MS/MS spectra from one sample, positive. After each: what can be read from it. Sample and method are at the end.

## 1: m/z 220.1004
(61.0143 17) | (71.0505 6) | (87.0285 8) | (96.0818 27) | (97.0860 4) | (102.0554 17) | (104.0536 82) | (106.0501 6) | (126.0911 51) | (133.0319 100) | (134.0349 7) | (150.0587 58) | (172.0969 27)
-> Level 2: Met-C4:0 | C9H17NO3S | [M+H]+ | CCCC(=O)NC(CCSC)C(=O)O. Retention time: 3.5 min.
Peaks: 96.0818: C6H10N+ | 102.0554: C4H8NO2+ | 104.0536: C4H10NS+ | 106.0501: C3H8NO3+ | 126.0911: C7H12NO+ (C2H6O2S lost) | 133.0319: C5H9O2S+ (C4H9NO lost) | 150.0587: C5H12NO2S+ (C4H6O lost) | 172.0969: C8H14NO3+ (CH4S lost)

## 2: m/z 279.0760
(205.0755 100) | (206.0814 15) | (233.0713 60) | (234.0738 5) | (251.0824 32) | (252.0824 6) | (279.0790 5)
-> C16H11N2O3+; most likely C16H10N2O3 as [M+H]+. No structure assigned. Retention time: 5.1 min.
Ranked candidates for C16H10N2O3 [M+H]+: 1-(furan-3-yl)-9H-pyrido[3,4-b]indole-3-carboxylic acid, O=C(O)c1cc2c([nH]c3ccccc32)c(-c2ccoc2)n1, p=17% | Dehydroxymethylflazine, O=C(O)c1cc2c([nH]c3ccccc32)c(-c2ccco2)n1, p=15% | other, p=68%
Peaks: 205.0755: C14H9N2+ (C2H2O3 lost) | 233.0713: C15H9N2O+ (CH2O2 lost) | 251.0824: C15H11N2O2+ (CO lost) | 279.0790: C16H11N2O3+ precursor

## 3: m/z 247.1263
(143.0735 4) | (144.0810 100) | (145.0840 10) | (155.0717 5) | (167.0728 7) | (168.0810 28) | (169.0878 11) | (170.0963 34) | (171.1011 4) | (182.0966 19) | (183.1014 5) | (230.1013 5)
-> C14H19N2S+; most likely C14H18N2S as [M+H]+. No structure assigned. Likely class: Harmala alkaloids. Retention time: 3.9 min.
Ranked candidates for C14H18N2S [M+H]+: CSCCC1NCCc2c1[nH]c1ccccc21 (in silico), p=15% | other, p=85%
Peaks: 144.0810: C10H10N+ | 168.0810: C12H10N+ (C2H9NS lost) | 170.0963: C12H12N+ (C2H7NS lost) | 182.0966: C13H12N+ (CH7NS lost)

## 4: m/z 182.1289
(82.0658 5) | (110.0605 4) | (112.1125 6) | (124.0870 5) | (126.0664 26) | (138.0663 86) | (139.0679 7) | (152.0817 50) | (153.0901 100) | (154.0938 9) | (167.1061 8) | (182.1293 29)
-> C9H16N3O+; most likely C9H15N3O as [M+H]+. No structure assigned. Retention time: 3.2 min.
Peaks: 82.0658: C5H8N+ | 110.0605: C6H8NO+ (C3H8N2 lost) | 112.1125: C7H14N+ (C2H2N2O lost) | 124.0870: C6H10N3+ (C3H6O lost) | 126.0664: C5H8N3O+ (C4H8 lost) | 138.0663: C6H8N3O+ (C3H8 lost) | 152.0817: C7H10N3O+ (C2H6 lost) | 153.0901: C7H11N3O+• | 182.1293: C9H16N3O+ precursor

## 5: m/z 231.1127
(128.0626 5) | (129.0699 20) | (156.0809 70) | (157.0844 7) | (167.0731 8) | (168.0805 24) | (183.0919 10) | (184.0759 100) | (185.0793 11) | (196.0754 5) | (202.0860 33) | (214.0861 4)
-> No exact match. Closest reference: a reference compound, COC(=O)C1(C)NCCc2c1[nH]c1ccccc21 ([M+H]+ 245.1285), shifted by -14.0157 (-CH2). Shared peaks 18, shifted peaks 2. Ion C13H15N2O2+, neutral C13H14N2O2. Probably one CH2 fewer (demethylated form or lower homolog); the site is not known. The scaffold is a hypothesis. Retention time: 3.1 min.
Peaks: 129.0699: C10H9+ | 156.0809: C11H10N+ (C2H5NO2 lost) | 168.0805: C12H10N+ (CH5NO2 lost) | 184.0759: C12H10NO+ (CH5NO lost) | 196.0754: C13H10NO+ (H2O + NH3 lost) | 202.0860: C12H12NO2+ (CH3N lost) | 214.0861: C13H12NO2+ (NH3 lost)

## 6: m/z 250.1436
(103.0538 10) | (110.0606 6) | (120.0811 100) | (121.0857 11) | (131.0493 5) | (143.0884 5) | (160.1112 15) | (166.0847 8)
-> Ion formula C14H20NO3+; adduct and structure open. Likely class: Carboxylic acids and derivatives. Retention time: 4.8 min.
Peaks: 103.0538: C8H7+ | 110.0606: C6H8NO+ | 120.0811: C8H10N+ | 131.0493: C9H7O+

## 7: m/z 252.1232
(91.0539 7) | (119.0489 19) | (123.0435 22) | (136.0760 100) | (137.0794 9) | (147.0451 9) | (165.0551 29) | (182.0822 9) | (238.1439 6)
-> Putatively Tyr-C4:0 (C13H17NO4, [M+H]+): CCCC(=O)NC(Cc1ccc(O)cc1)C(=O)O. Retention time: 3.3 min.
Peaks: 91.0539: C7H7+ benzyl/tropylium | 119.0489: C8H7O+ | 123.0435: C7H7O2+ | 136.0760: C8H10NO+ tyrosine immonium | 147.0451: C9H7O2+ | 165.0551: C9H9O3+ (C4H9NO lost) | 182.0822: C9H12NO3+ (C4H6O lost)

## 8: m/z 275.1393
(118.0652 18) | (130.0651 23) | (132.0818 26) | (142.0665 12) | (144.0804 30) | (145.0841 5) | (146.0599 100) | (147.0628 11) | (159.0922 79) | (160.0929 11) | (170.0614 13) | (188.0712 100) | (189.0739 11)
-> C15H19N2O3+; most likely C15H18N2O3 as [M+H]+. No structure assigned. Likely class: Carboxylic acids and derivatives. Retention time: 4.4 min.
Ranked candidates for C15H18N2O3 [M+H]+: C4:0 N-Acyl Tryptophan, CCCC(=O)NC(Cc1c[nH]c2ccccc12)C(=O)O (in silico), p=7% | 3-(1H-indol-3-yl)-2-(2-methylpropanamido)propanoic acid, CC(C)C(=O)NC(Cc1c[nH]c2ccccc12)C(=O)O, p=5% | other, p=88%
Peaks: 118.0652: C8H8N+ | 130.0651: C9H8N+ | 132.0818: C9H10N+ | 144.0804: C10H10N+ | 146.0599: C9H8NO+ | 159.0922: C10H11N2+ | 188.0712: C11H10NO2+ (C4H9NO lost)

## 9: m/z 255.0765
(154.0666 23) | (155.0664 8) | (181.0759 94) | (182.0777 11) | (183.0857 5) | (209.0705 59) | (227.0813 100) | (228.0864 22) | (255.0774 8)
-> Ion formula C14H11N2O3+; adduct and structure open. Retention time: 5.0 min.
Peaks: 181.0759: C12H9N2+ (C2H2O3 lost) | 209.0705: C13H9N2O+ (CH2O2 lost) | 227.0813: C13H11N2O2+ (CO lost) | 255.0774: C14H11N2O3+ precursor

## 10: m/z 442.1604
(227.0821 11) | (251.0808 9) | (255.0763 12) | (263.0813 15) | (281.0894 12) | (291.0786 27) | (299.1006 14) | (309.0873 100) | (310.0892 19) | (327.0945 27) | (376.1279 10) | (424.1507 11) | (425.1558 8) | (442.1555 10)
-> C22H24N3O7+; most likely C22H23N3O7 as [M+H]+. No structure assigned. Retention time: 4.3 min.
Ranked candidates for C22H23N3O7 [M+H]+: O=C(CC(O)C(O)CO)c1nc(C(=O)N2CCCC2C(=O)O)cc2c1[nH]c1ccccc12 (in silico), p=17% | other, p=83%
Peaks: 227.0821: C13H11N2O2+ | 255.0763: C14H11N2O3+ | 263.0813: C16H11N2O2+ | 281.0894: C13H15NO6+• | 299.1006: C13H17NO7+• | 309.0873: C17H13N2O4+ | 376.1279: C18H20N2O7+• | 424.1507: C22H22N3O6+ (H2O lost)

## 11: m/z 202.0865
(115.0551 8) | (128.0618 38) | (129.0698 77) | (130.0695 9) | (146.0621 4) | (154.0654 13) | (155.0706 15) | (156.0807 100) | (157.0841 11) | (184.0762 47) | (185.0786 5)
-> Precursor ion composition C12H12NO2+; no structure assigned. Possibly an in-source product of scan 5. Retention time: 3.1 min.
Peaks: 115.0551: C9H7+ (C3H5NO2 lost) | 128.0618: C10H8+• | 129.0698: C10H9+ (C2H3NO2 lost) | 154.0654: C11H8N+ (CH4O2 lost) | 156.0807: C11H10N+ (CH2O2 lost) | 184.0762: C12H10NO+ (H2O lost)

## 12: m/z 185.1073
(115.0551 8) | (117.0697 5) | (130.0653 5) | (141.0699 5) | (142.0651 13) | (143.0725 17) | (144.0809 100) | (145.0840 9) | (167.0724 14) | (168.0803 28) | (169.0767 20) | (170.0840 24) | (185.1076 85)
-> Ion formula C12H13N2+; adduct and structure open. Likely class: Harmala alkaloids. Retention time: 3.3 min.
Peaks: 115.0551: C9H7+ (C3H6N2 lost) | 117.0697: C9H9+ (C3H4N2 lost) | 130.0653: C9H8N+ (C3H5N lost) | 141.0699: C11H9+ (CH4N2 lost) | 142.0651: C10H8N+ (C2H5N lost) | 143.0725: C10H9N+• | 144.0809: C10H10N+ (C2H3N lost) | 167.0724: C12H9N+• | 168.0803: C12H10N+ (NH3 lost) | 169.0767: C11H9N2+ (CH4 lost) | 170.0840: C11H10N2+• | 185.1076: C12H13N2+ precursor

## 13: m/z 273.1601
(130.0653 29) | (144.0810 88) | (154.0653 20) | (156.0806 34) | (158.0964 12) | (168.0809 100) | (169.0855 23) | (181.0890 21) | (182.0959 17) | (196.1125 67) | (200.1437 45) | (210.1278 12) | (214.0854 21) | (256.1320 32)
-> C16H21N2O2+; most likely C16H20N2O2 as [M+H]+. No structure assigned. Retention time: 3.9 min.
Ranked candidates for C16H20N2O2 [M+H]+: CC(C)CC1NC(C(=O)O)Cc2c1[nH]c1ccccc21, p=25% | CCCCC1NC(C(=O)O)Cc2c1[nH]c1ccccc21, p=6% | CC(C)=CCc1[nH]c2ccccc2c1CC(N)C(=O)O, p=4% | other, p=65%
Peaks: 130.0653: C9H8N+ | 144.0810: C10H10N+ | 154.0653: C11H8N+ | 156.0806: C11H10N+ | 158.0964: C11H12N+ | 168.0809: C12H10N+ | 181.0890: C13H11N+• | 182.0959: C13H12N+ (C3H9NO2 lost) | 196.1125: C14H14N+ (C2H7NO2 lost) | 200.1437: C14H18N+ (C2H3NO2 lost) | 210.1278: C15H16N+ (CH5NO2 lost)

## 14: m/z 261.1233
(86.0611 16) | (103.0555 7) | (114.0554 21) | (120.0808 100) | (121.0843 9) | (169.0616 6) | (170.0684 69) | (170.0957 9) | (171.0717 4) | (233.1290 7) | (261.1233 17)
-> Level 3: C14H16N2O3 | [M+H]+ | cyclo(Phe-4-Hyp) or isomer | O=C1NC(Cc2ccccc2)C(=O)N2CC(O)CC12. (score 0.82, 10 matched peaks). Retention time: 3.1 min.
Peaks: 114.0554: C5H8NO2+ | 120.0808: C8H10N+ | 170.0684: C7H10N2O3+• | 233.1290: C13H17N2O2+ (CO lost) | 261.1233: C14H17N2O3+ precursor

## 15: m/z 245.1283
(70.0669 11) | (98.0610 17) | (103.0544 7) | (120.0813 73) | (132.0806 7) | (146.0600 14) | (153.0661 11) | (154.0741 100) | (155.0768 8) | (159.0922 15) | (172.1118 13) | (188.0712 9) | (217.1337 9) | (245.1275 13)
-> Ion formula C14H17N2O2+; adduct and structure open. Likely class: Carboxylic acids and derivatives. Retention time: 3.7 min.
Peaks: 98.0610: C5H8NO+ | 103.0544: C8H7+ | 120.0813: C8H10N+ | 132.0806: C9H10N+ | 146.0600: C9H8NO+ (C5H9NO lost) | 153.0661: C7H9N2O2+ (C7H8 lost) | 154.0741: C7H10N2O2+• | 159.0922: C10H11N2+ (C4H6O2 lost) | 172.1118: C12H14N+ (C2H3NO2 lost) | 188.0712: C11H10NO2+ (C3H7N lost) | 217.1337: C13H17N2O+ (CO lost) | 245.1275: C14H17N2O2+ precursor

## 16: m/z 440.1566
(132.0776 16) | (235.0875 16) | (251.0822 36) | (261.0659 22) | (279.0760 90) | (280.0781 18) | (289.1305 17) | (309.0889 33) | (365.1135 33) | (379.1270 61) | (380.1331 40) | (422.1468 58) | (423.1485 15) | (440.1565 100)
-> Unassigned. Retention time: 3.8 min.

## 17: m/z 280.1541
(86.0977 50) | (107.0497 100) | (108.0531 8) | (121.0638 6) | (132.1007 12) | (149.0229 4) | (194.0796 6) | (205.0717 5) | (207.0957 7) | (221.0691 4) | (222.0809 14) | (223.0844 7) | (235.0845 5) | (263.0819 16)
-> Ion formula C15H22NO4+; adduct and structure open. Likely class: Carboxylic acids and derivatives. Retention time: 4.2 min.
Peaks: 107.0497: C7H7O+ | 149.0229: C8H5O3+

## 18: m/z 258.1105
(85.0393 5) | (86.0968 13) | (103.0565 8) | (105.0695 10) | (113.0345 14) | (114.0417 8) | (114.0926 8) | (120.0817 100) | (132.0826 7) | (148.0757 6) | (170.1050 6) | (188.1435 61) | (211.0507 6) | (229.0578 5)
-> Ion formula C11H12N7O+; adduct and structure open. May be an in-source fragment. Retention time: 4.4 min.
Peaks: 85.0393: C3H5N2O+

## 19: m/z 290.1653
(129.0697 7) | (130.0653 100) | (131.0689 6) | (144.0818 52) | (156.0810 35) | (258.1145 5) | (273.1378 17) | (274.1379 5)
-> C19H20N3+; most likely C19H19N3 as [M+H]+. No structure assigned. Retention time: 4.5 min.
Peaks: 129.0697: C10H9+ | 130.0653: C9H8N+ | 144.0818: C10H10N+ | 156.0810: C11H10N+

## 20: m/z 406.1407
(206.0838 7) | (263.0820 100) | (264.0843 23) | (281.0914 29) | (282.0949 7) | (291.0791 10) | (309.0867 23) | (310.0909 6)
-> C22H20N3O5+; most likely C22H19N3O5 as [M+H]+. No structure assigned. Retention time: 5.0 min.
Ranked candidates for C22H19N3O5 [M+H]+: O=C(O)C1CCCN1C(=O)c1cc2c([nH]c3ccccc32)c(-c2ccc(CO)o2)n1 (in silico), p=21% | other, p=79%
Peaks: 263.0820: C16H11N2O2+ | 309.0867: C17H13N2O4+ (C5H7NO lost)

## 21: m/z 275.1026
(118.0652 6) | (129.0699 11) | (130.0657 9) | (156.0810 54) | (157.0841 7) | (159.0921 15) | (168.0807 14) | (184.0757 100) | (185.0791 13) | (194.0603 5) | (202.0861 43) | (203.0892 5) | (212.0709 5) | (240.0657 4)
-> Level 4: C14H14N2O4 | [M+H]+. Retention time: 3.1 min.
Peaks: 118.0652: C8H8N+ | 129.0699: C10H9+ | 130.0657: C9H8N+ | 156.0810: C11H10N+ | 159.0921: C10H11N2+ | 168.0807: C12H10N+ | 184.0757: C12H10NO+ (C2H5NO3 lost) | 194.0603: C13H8NO+ (CH7NO3 lost) | 202.0861: C12H12NO2+ (C2H3NO2 lost) | 212.0709: C13H10NO2+ (CH5NO2 lost) | 240.0657: C14H10NO3+ (H2O + NH3 lost)

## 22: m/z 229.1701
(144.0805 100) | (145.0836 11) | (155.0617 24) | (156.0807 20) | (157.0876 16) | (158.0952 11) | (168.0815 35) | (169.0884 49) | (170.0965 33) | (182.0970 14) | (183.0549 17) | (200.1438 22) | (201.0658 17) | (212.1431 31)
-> C15H21N2+; most likely C15H20N2 as [M+H]+. No structure assigned. Retention time: 4.1 min.
Peaks: 144.0805: C10H10N+ (C5H11N lost) | 156.0807: C11H10N+ (C4H11N lost) | 169.0884: C12H11N+• | 170.0965: C12H12N+ (C3H9N lost) | 200.1438: C14H18N+ (CH3N lost) | 212.1431: C15H18N+ (NH3 lost)

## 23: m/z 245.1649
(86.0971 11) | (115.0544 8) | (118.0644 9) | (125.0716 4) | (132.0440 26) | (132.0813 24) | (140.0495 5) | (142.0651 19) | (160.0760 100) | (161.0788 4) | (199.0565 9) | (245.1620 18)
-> Ion formula C15H21N2O+; adduct and structure open. Retention time: 3.2 min.
Peaks: 86.0971: C5H12N+ | 115.0544: C9H7+ | 118.0644: C8H8N+ | 125.0716: C6H9N2O+ | 132.0440: C8H6NO+ | 132.0813: C9H10N+ | 142.0651: C10H8N+ | 160.0760: C10H10NO+ (C5H11N lost)

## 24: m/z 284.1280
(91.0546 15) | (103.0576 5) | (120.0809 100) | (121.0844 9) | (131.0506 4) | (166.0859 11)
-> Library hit: O=C(Cc1ccccc1)NC(Cc1ccccc1)C(=O)O; C17H17NO3; [M+H]+. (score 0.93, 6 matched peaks). Retention time: 5.1 min.
Peaks: 91.0546: C7H7+ benzyl/tropylium | 120.0809: C8H10N+ phenylalanine immonium | 166.0859: C9H12NO2+

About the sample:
Source given for the study: food metagenome
Mass spectrometer: maXis
Sample: extract: ethanol; material: food and beverage; method: C18 RP-UHPLC, Bruker maXis Impact Q-TOF, positive mode LC-MS/MS
Dataset: Global Foodomics dataset 3500
Keywords: food
